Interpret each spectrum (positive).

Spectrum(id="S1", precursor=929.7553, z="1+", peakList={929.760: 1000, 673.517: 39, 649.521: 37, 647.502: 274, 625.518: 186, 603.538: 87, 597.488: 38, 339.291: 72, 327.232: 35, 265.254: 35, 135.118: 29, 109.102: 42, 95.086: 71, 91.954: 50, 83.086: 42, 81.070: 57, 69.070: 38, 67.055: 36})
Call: Ion C59H102NaO6+, likely [M+Na]+ of C59H102O6; structure open. Class: Glycerolipids. Confidence 0.91. Observed at 20.6 min. Energy setting: 27.5.
Peak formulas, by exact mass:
67.055: C5H7+
69.070: C5H9+
81.070: C6H9+
83.086: C6H11+
95.086: C7H11+
109.102: C8H13+
135.118: C10H15+
265.254: C18H33O+
673.517: C43H70NaO4+
929.760: precursor

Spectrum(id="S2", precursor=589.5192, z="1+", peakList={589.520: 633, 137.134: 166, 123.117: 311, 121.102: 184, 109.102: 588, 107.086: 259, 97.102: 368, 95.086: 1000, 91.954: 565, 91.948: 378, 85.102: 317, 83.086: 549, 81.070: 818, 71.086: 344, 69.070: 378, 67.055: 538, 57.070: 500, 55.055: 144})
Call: Ion C38H69O4+, likely [M+H-H2O]+ of C38H70O5; structure open. Class: Glycerolipids. Confidence 0.91. Observed at 20.7 min. Energy setting: 27.5.
Peak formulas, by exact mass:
55.055: C4H7+
57.070: C4H9+
67.055: C5H7+
69.070: C5H9+
71.086: C5H11+
81.070: C6H9+
83.086: C6H11+
85.102: C6H13+
95.086: C7H11+
97.102: C7H13+
107.086: C8H11+
109.102: C8H13+
121.102: C9H13+
123.117: C9H15+
137.134: C10H17+
589.520: precursor

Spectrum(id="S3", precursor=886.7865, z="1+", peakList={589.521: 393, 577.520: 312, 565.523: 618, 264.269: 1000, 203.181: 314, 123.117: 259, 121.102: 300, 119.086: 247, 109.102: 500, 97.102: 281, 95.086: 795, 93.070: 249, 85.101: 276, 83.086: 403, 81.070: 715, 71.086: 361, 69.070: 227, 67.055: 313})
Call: The ion is C56H104NO6+. Class: Glycerolipids. Confidence 0.99. Observed at 20.9 min. Energy setting: 27.5.
Peak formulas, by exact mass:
67.055: C5H7+
69.070: C5H9+
71.086: C5H11+
81.070: C6H9+
83.086: C6H11+
85.101: C6H13+
93.070: C7H9+
95.086: C7H11+
97.102: C7H13+
109.102: C8H13+
119.086: C9H11+
121.102: C9H13+
123.117: C9H15+
203.181: C15H23+
264.269: C18H34N+
565.523: C36H69O4+
577.520: C37H69O4+
589.521: C38H69O4+

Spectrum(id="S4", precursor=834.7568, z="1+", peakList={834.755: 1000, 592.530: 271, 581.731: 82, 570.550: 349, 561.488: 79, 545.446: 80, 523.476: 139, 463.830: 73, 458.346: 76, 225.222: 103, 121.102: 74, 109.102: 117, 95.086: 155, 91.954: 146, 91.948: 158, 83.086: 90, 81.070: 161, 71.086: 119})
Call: The ion is C52H100NO6+. Confidence 0.93. Observed at 20.9 min. Energy setting: 27.5.
Peak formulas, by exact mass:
71.086: C5H11+
81.070: C6H9+
83.086: C6H11+
95.086: C7H11+
109.102: C8H13+
121.102: C9H13+
225.222: C15H29O+
523.476: C33H63O4+
561.488: C36H65O4+
570.550: C35H72NO4+
592.530: C37H70NO4+
834.755: precursor

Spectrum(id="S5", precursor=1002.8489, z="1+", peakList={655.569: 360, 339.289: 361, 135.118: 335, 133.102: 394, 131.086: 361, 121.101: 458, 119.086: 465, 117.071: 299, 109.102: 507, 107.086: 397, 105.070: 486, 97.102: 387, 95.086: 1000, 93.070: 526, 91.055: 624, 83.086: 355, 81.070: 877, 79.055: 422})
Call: triacylglycerol; TG 62:9; C65H108O6; [M+NH4]+. Observed at 20.9 min. Energy setting: 27.5.
Peak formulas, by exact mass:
79.055: C6H7+
81.070: C6H9+
83.086: C6H11+
91.055: C7H7+
93.070: C7H9+
95.086: C7H11+
97.102: C7H13+
105.070: C8H9+
107.086: C8H11+
109.102: C8H13+
117.071: C9H9+
119.086: C9H11+
121.101: C9H13+
131.086: C10H11+
133.102: C10H13+
135.118: C10H15+
339.289: C21H39O3+
655.569: C43H75O4+

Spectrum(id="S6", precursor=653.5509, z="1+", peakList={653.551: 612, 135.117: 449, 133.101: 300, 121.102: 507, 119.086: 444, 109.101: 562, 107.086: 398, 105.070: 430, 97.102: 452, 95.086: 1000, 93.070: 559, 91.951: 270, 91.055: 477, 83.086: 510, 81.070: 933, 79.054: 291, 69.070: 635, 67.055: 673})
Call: The ion is C43H73O4+. Class: Glycerolipids. Confidence 0.91. Observed at 20.9 min. Energy setting: 27.5.
Peak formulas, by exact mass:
67.055: C5H7+
69.070: C5H9+
79.054: C6H7+
81.070: C6H9+
83.086: C6H11+
91.055: C7H7+
93.070: C7H9+
95.086: C7H11+
97.102: C7H13+
105.070: C8H9+
107.086: C8H11+
109.101: C8H13+
119.086: C9H11+
121.102: C9H13+
133.101: C10H13+
135.117: C10H15+
653.551: precursor

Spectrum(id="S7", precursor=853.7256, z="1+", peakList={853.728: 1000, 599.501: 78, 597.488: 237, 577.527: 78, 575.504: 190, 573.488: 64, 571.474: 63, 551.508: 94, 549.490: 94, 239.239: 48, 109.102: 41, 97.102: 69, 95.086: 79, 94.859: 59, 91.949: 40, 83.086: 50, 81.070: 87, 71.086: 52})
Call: Ion C53H98NaO6+, likely [M+Na]+ of C53H98O6; structure open. Class: Glycerolipids. Confidence 0.90. Observed at 21.0 min. Energy setting: 27.5.
Peak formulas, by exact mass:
71.086: C5H11+
81.070: C6H9+
83.086: C6H11+
95.086: C7H11+
97.102: C7H13+
109.102: C8H13+
239.239: C16H31O+
597.488: C37H66NaO4+
853.728: precursor

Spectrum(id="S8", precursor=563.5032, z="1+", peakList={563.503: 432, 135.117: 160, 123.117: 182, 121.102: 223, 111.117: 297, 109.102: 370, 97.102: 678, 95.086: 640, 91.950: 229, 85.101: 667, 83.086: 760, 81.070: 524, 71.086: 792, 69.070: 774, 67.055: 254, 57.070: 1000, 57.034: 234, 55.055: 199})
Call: The ion is C36H67O4+. Confidence 0.99. Observed at 21.0 min. Energy setting: 27.5.
Peak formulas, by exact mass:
55.055: C4H7+
57.034: C3H5O+
57.070: C4H9+
67.055: C5H7+
69.070: C5H9+
71.086: C5H11+
81.070: C6H9+
83.086: C6H11+
85.101: C6H13+
95.086: C7H11+
97.102: C7H13+
109.102: C8H13+
111.117: C8H15+
121.102: C9H13+
123.117: C9H15+
135.117: C10H15+
563.503: precursor

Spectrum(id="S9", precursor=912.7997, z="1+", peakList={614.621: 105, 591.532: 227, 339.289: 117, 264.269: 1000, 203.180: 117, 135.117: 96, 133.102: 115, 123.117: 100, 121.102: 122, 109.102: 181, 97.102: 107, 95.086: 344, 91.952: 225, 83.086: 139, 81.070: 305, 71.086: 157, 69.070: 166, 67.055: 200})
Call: The ion is C58H106NO6+. Class: Glycerolipids. Confidence 0.96. Observed at 21.0 min. Energy setting: 27.5.
Peak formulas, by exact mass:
67.055: C5H7+
69.070: C5H9+
71.086: C5H11+
81.070: C6H9+
83.086: C6H11+
95.086: C7H11+
97.102: C7H13+
109.102: C8H13+
121.102: C9H13+
123.117: C9H15+
133.102: C10H13+
135.117: C10H15+
203.180: C15H23+
264.269: C18H34N+
339.289: C21H39O3+
591.532: C38H71O4+
614.621: C42H80NO+

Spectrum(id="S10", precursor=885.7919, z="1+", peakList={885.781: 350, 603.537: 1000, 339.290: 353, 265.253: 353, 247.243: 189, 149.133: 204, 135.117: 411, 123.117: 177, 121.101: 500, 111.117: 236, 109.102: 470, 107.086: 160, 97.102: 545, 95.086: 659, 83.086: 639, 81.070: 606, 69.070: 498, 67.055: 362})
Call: Ion C57H105O6+, likely [M+H]+ of C57H104O6; structure open. Class: Glycerolipids. Confidence 0.99. Observed at 21.0 min. Energy setting: 27.5.
Peak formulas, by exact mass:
67.055: C5H7+
69.070: C5H9+
81.070: C6H9+
83.086: C6H11+
95.086: C7H11+
97.102: C7H13+
107.086: C8H11+
109.102: C8H13+
111.117: C8H15+
121.101: C9H13+
123.117: C9H15+
135.117: C10H15+
149.133: C11H17+
247.243: C18H31+
265.253: C18H33O+
339.290: C21H39O3+
603.537: C39H71O4+

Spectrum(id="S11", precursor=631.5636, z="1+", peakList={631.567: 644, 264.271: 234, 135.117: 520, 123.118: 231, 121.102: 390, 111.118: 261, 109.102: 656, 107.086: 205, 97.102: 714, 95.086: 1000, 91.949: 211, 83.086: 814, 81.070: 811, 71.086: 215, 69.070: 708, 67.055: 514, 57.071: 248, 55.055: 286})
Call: The ion is C41H75O4+. Confidence 0.97. Observed at 21.0 min. Energy setting: 27.5.
Peak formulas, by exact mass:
55.055: C4H7+
57.071: C4H9+
67.055: C5H7+
69.070: C5H9+
71.086: C5H11+
81.070: C6H9+
83.086: C6H11+
95.086: C7H11+
97.102: C7H13+
107.086: C8H11+
109.102: C8H13+
111.118: C8H15+
121.102: C9H13+
123.118: C9H15+
135.117: C10H15+
631.567: precursor

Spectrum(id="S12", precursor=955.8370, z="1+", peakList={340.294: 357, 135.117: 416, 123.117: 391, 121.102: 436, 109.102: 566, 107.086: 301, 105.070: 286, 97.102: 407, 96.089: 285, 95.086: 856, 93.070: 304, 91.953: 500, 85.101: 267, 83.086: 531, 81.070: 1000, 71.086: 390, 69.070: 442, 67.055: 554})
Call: The ion is C60H111N2O6+. This ion alone may not settle the call. Confidence 0.91. Observed at 21.0 min. Energy setting: 27.5.
Peak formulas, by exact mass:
67.055: C5H7+
69.070: C5H9+
71.086: C5H11+
81.070: C6H9+
83.086: C6H11+
85.101: C6H13+
93.070: C7H9+
95.086: C7H11+
97.102: C7H13+
105.070: C8H9+
107.086: C8H11+
109.102: C8H13+
121.102: C9H13+
123.117: C9H15+
135.117: C10H15+

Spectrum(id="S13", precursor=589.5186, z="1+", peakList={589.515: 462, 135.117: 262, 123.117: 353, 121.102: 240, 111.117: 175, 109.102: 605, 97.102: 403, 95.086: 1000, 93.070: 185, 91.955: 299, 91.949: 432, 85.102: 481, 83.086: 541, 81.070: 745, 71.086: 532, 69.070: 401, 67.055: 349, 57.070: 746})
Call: Ion C38H69O4+, likely [M+H-H2O]+ of C38H70O5; structure open. Confidence 0.92. Observed at 21.1 min. Energy setting: 27.5.
Peak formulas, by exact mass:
57.070: C4H9+
67.055: C5H7+
69.070: C5H9+
71.086: C5H11+
81.070: C6H9+
83.086: C6H11+
85.102: C6H13+
93.070: C7H9+
95.086: C7H11+
97.102: C7H13+
109.102: C8H13+
111.117: C8H15+
121.102: C9H13+
123.117: C9H15+
135.117: C10H15+
589.515: precursor

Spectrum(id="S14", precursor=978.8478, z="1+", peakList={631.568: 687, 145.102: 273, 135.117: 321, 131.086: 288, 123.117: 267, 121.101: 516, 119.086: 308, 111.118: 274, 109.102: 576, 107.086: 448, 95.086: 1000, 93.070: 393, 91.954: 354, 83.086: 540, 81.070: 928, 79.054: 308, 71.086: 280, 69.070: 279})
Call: The ion is C63H112NO6+. Confidence 1.00. Observed at 21.2 min. Energy setting: 27.5.
Peak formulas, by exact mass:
69.070: C5H9+
71.086: C5H11+
79.054: C6H7+
81.070: C6H9+
83.086: C6H11+
93.070: C7H9+
95.086: C7H11+
107.086: C8H11+
109.102: C8H13+
111.118: C8H15+
119.086: C9H11+
121.101: C9H13+
123.117: C9H15+
131.086: C10H11+
135.117: C10H15+
145.102: C11H13+
631.568: C41H75O4+

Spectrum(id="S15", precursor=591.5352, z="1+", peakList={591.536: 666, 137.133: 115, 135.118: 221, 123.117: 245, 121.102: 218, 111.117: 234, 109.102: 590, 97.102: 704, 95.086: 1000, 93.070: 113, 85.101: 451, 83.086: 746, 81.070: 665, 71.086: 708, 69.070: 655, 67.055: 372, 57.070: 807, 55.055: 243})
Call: The ion is C38H71O4+. Class: Glycerolipids. Confidence 1.00. Observed at 21.2 min. Energy setting: 27.5.
Peak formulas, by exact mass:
55.055: C4H7+
57.070: C4H9+
67.055: C5H7+
69.070: C5H9+
71.086: C5H11+
81.070: C6H9+
83.086: C6H11+
85.101: C6H13+
93.070: C7H9+
95.086: C7H11+
97.102: C7H13+
109.102: C8H13+
111.117: C8H15+
121.102: C9H13+
123.117: C9H15+
135.118: C10H15+
137.133: C10H17+
591.536: precursor

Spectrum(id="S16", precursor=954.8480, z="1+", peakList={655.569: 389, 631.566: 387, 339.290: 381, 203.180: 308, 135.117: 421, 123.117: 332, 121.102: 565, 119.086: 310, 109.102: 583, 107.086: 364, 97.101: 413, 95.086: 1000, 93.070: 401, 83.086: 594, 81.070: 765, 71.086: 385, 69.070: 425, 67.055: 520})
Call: The ion is C61H112NO6+. Class: Glycerolipids. Confidence 0.99. Observed at 21.3 min. Energy setting: 27.5.
Peak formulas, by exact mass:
67.055: C5H7+
69.070: C5H9+
71.086: C5H11+
81.070: C6H9+
83.086: C6H11+
93.070: C7H9+
95.086: C7H11+
97.101: C7H13+
107.086: C8H11+
109.102: C8H13+
119.086: C9H11+
121.102: C9H13+
123.117: C9H15+
135.117: C10H15+
203.180: C15H23+
339.290: C21H39O3+
631.566: C41H75O4+
655.569: C43H75O4+

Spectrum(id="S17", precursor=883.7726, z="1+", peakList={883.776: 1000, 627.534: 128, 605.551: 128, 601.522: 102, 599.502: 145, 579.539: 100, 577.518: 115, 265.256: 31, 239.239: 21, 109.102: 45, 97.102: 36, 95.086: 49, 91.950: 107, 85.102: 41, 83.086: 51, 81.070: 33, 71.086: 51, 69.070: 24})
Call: Ion C55H104NaO6+, likely [M+Na]+ of C55H104O6; structure open. Class: Glycerolipids. Confidence 0.93. Observed at 21.5 min. Energy setting: 27.5.
Peak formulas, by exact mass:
69.070: C5H9+
71.086: C5H11+
81.070: C6H9+
83.086: C6H11+
85.102: C6H13+
95.086: C7H11+
97.102: C7H13+
109.102: C8H13+
239.239: C16H31O+
265.256: C18H33O+
599.502: C37H68NaO4+
627.534: C39H72NaO4+
883.776: precursor

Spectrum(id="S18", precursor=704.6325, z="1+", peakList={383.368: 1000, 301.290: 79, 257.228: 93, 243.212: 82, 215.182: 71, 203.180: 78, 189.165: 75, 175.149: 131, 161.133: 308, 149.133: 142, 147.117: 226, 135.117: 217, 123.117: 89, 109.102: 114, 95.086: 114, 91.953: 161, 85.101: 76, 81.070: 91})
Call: Ion C48H82NO2+, likely [M+NH4]+ of C48H78O2; structure open. Confidence 0.97. Observed at 21.5 min. Energy setting: 27.5.
Peak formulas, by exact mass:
81.070: C6H9+
85.101: C6H13+
95.086: C7H11+
109.102: C8H13+
123.117: C9H15+
135.117: C10H15+
147.117: C11H15+
149.133: C11H17+
161.133: C12H17+
175.149: C13H19+
189.165: C14H21+
203.180: C15H23+
215.182: C16H23+
243.212: C18H27+
257.228: C19H29+
301.290: C22H37+
383.368: C28H47+
Possible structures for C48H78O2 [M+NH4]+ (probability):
CCCCCC=CCC=CCC=CCCCCCCC(=O)OC1CCC2(C)C(=CCC3C2CCC2(C)C(C(C)C=CC(C)C(C)C)CCC32)C1 (50%)
CCC=CCC=CCC=CCC=CCCCCCC(=O)OC1CCC2(C)C(=CCC3C2CCC2(C)C(C(C)CCC(CC)C(C)C)CCC32)C1 (6%)
something else (44%)

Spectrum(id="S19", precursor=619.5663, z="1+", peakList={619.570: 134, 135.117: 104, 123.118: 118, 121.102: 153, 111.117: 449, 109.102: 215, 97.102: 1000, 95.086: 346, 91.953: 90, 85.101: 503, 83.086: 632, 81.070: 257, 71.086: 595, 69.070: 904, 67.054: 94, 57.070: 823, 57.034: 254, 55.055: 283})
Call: Ion C40H75O4+, likely [M+H-H2O]+ of C40H76O5; structure open. Class: Glycerolipids. Confidence 0.91. Observed at 21.6 min. Energy setting: 27.5.
Peak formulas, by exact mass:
55.055: C4H7+
57.034: C3H5O+
57.070: C4H9+
67.054: C5H7+
69.070: C5H9+
71.086: C5H11+
81.070: C6H9+
83.086: C6H11+
85.101: C6H13+
95.086: C7H11+
97.102: C7H13+
109.102: C8H13+
111.117: C8H15+
121.102: C9H13+
123.118: C9H15+
135.117: C10H15+
619.570: precursor

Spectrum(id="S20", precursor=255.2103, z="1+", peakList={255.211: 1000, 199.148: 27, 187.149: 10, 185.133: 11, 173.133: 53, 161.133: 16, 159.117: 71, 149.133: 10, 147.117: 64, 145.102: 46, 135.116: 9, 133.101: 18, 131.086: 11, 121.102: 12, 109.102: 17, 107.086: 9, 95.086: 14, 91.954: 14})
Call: The ion is C19H27+. Class: Steroids and steroid derivatives. Confidence 1.00. Observed at 21.6 min. Energy setting: 27.5.
Peak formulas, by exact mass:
95.086: C7H11+
107.086: C8H11+
109.102: C8H13+
121.102: C9H13+
131.086: C10H11+
133.101: C10H13+
135.116: C10H15+
145.102: C11H13+
147.117: C11H15+
149.133: C11H17+
159.117: C12H15+ (C7H12 lost)
161.133: C12H17+ (C7H10 lost)
173.133: C13H17+ (C6H10 lost)
185.133: C14H17+ (C5H10 lost)
187.149: C14H19+ (C5H8 lost)
199.148: C15H19+ (C4H8 lost)
255.211: precursor
Possible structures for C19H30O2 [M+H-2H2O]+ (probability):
CC12C=CCC1C1C(O)CC3CC(O)CCC3(C)C1CC2 (10%)
something else (90%)

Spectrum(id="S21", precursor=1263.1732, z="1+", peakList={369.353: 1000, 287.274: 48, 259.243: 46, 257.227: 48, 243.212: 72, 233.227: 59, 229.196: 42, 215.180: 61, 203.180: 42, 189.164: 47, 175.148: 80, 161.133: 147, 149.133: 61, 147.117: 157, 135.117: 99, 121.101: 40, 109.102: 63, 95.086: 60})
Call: [2M+NH4]+ of CE 16:1, C43H74O2. This ion alone may not settle the call. Confidence 0.90. Observed at 21.6 min. Energy setting: 27.5.
Peak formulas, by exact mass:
95.086: C7H11+
109.102: C8H13+
135.117: C10H15+
147.117: C11H15+
149.133: C11H17+
161.133: C12H17+
175.148: C13H19+
189.164: C14H21+
203.180: C15H23+
215.180: C16H23+
229.196: C17H25+
233.227: C17H29+
243.212: C18H27+
257.227: C19H29+
259.243: C19H31+
287.274: C21H35+
369.353: C27H45+

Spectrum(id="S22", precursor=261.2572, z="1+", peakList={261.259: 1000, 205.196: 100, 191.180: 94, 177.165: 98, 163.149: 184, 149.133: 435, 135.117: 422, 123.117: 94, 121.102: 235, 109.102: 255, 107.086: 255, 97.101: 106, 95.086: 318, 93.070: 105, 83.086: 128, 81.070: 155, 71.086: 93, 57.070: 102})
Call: The ion is C19H33+. Class: Unsaturated hydrocarbons. Confidence 1.00. Observed at 21.6 min. Energy setting: 27.5.
Peak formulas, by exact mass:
57.070: C4H9+
71.086: C5H11+
81.070: C6H9+
83.086: C6H11+
93.070: C7H9+
95.086: C7H11+
97.101: C7H13+
107.086: C8H11+
109.102: C8H13+
121.102: C9H13+
123.117: C9H15+
135.117: C10H15+
149.133: C11H17+
163.149: C12H19+ (C7H14 lost)
177.165: C13H21+ (C6H12 lost)
191.180: C14H23+ (C5H10 lost)
205.196: C15H25+ (C4H8 lost)
261.259: precursor

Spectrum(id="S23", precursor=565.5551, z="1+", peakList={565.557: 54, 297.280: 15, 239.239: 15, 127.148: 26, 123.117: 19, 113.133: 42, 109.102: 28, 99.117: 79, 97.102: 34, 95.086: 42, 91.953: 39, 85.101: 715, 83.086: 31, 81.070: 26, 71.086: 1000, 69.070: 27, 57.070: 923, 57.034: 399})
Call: Level 4: C37H73O3+. Observed at 21.7 min. Energy setting: 27.5.
Peak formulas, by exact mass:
57.034: C3H5O+
57.070: C4H9+
71.086: C5H11+
85.101: C6H13+
95.086: C7H11+
99.117: C7H15+
113.133: C8H17+
565.557: precursor

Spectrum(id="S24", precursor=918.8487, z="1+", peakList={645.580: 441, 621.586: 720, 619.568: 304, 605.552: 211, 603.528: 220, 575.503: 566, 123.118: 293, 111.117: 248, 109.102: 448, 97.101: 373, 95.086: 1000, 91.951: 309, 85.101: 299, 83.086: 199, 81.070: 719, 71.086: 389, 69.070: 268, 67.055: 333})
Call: The ion is C58H112NO6+. Class: Glycerolipids. Confidence 0.99. Observed at 21.8 min. Energy setting: 27.5.
Peak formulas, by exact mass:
67.055: C5H7+
69.070: C5H9+
71.086: C5H11+
81.070: C6H9+
83.086: C6H11+
85.101: C6H13+
95.086: C7H11+
97.101: C7H13+
109.102: C8H13+
111.117: C8H15+
123.118: C9H15+
575.503: C37H67O4+
605.552: C39H73O4+
619.568: C40H75O4+
621.586: C40H77O4+
645.580: C42H77O4+

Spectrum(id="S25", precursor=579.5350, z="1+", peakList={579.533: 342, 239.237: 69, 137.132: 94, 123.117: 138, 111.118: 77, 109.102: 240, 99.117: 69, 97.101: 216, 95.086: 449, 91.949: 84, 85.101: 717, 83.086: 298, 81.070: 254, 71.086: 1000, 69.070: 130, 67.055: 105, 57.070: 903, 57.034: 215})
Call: The ion is C37H71O4+. Class: Glycerolipids. Confidence 1.00. Observed at 21.8 min. Energy setting: 27.5.
Peak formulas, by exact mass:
57.034: C3H5O+
57.070: C4H9+
67.055: C5H7+
69.070: C5H9+
71.086: C5H11+
81.070: C6H9+
83.086: C6H11+
85.101: C6H13+
95.086: C7H11+
97.101: C7H13+
99.117: C7H15+
109.102: C8H13+
111.118: C8H15+
123.117: C9H15+
137.132: C10H17+
239.237: C16H31O+
579.533: precursor

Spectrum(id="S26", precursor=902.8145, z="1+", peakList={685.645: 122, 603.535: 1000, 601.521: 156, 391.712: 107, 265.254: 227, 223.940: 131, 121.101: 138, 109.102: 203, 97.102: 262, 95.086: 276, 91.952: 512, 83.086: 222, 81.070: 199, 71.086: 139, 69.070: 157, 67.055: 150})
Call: Ion C57H108NO6+, likely [M+NH4]+ of C57H104O6; structure open. Class: Glycerolipids. Confidence 0.99. Observed at 21.8 min. Energy setting: 27.5.
Peak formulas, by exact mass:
67.055: C5H7+
69.070: C5H9+
71.086: C5H11+
81.070: C6H9+
83.086: C6H11+
95.086: C7H11+
97.102: C7H13+
109.102: C8H13+
121.101: C9H13+
265.254: C18H33O+
601.521: C39H69O4+
603.535: C39H71O4+

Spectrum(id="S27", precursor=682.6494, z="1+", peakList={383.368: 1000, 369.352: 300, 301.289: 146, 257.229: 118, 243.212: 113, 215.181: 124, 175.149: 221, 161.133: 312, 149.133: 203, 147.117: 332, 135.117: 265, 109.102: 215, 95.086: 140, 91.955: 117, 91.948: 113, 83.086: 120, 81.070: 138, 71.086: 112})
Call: SE 28:1/18:1, CCCCCCCCC=CCCCCCCCC(=O)OC1CCC2(C)C(=CCC3C2CCC2(C)C(C(C)CCC(C)C(C)C)CCC32)C1 or a close isomer (C46H80O2, [M+NH4]+). Class: Steroids and steroid derivatives. Confidence 0.92. Observed at 22.1 min. Energy setting: 27.5.
Peak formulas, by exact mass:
71.086: C5H11+
81.070: C6H9+
83.086: C6H11+
95.086: C7H11+
109.102: C8H13+
135.117: C10H15+
147.117: C11H15+
149.133: C11H17+
161.133: C12H17+
175.149: C13H19+
215.181: C16H23+
243.212: C18H27+
257.229: C19H29+
301.289: C22H37+
369.352: C27H45+
383.368: C28H47+
Possible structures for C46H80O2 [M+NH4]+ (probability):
SE 28:1/18:1, CCCCCCCCC=CCCCCCCCC(=O)OC1CCC2(C)C(=CCC3C2CCC2(C)C(C(C)CCC(C)C(C)C)CCC32)C1 (12%)
CCCCCCCCCC=CCCCCCC(=O)OC1CCC2(C)C(=CCC3C2CCC2(C)C(C(C)CCC(CC)C(C)C)CCC32)C1 (4%)
something else (84%)

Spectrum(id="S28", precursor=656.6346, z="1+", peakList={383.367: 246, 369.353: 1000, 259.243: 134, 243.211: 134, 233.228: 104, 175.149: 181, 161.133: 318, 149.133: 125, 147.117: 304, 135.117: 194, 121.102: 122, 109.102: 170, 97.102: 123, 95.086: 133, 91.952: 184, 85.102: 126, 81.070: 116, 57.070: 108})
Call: cholesteryl ester; CE 17:0; C44H78O2; [M+NH4]+. Observed at 22.1 min. Energy setting: 27.5.
Peak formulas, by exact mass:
57.070: C4H9+
81.070: C6H9+
85.102: C6H13+
95.086: C7H11+
97.102: C7H13+
109.102: C8H13+
121.102: C9H13+
135.117: C10H15+
147.117: C11H15+
149.133: C11H17+
161.133: C12H17+
175.149: C13H19+
233.228: C17H29+
243.211: C18H27+
259.243: C19H31+
369.353: C27H45+
383.367: C28H47+

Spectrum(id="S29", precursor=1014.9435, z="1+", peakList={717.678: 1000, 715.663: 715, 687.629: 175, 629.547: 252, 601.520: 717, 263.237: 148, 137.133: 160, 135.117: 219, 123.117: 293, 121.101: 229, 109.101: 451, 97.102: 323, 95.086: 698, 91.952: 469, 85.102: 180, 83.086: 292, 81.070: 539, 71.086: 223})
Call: triacylglycerol; TG 62:3; C65H120O6; [M+NH4]+. Observed at 22.3 min. Energy setting: 27.5.
Peak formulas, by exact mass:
71.086: C5H11+
81.070: C6H9+
83.086: C6H11+
85.102: C6H13+
95.086: C7H11+
97.102: C7H13+
109.101: C8H13+
121.101: C9H13+
123.117: C9H15+
135.117: C10H15+
137.133: C10H17+
263.237: C18H31O+
601.520: C39H69O4+
687.629: C45H83O4+
715.663: C47H87O4+
717.678: C47H89O4+

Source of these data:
Acquired on: Thermo Q Exactive Orbitrap
Run type: pooled QC
Sample: chromatography: Reversed phase; Thermo Acclaim C30 (150 x 2.1mm,3um); material: Blood (plasma)
Title: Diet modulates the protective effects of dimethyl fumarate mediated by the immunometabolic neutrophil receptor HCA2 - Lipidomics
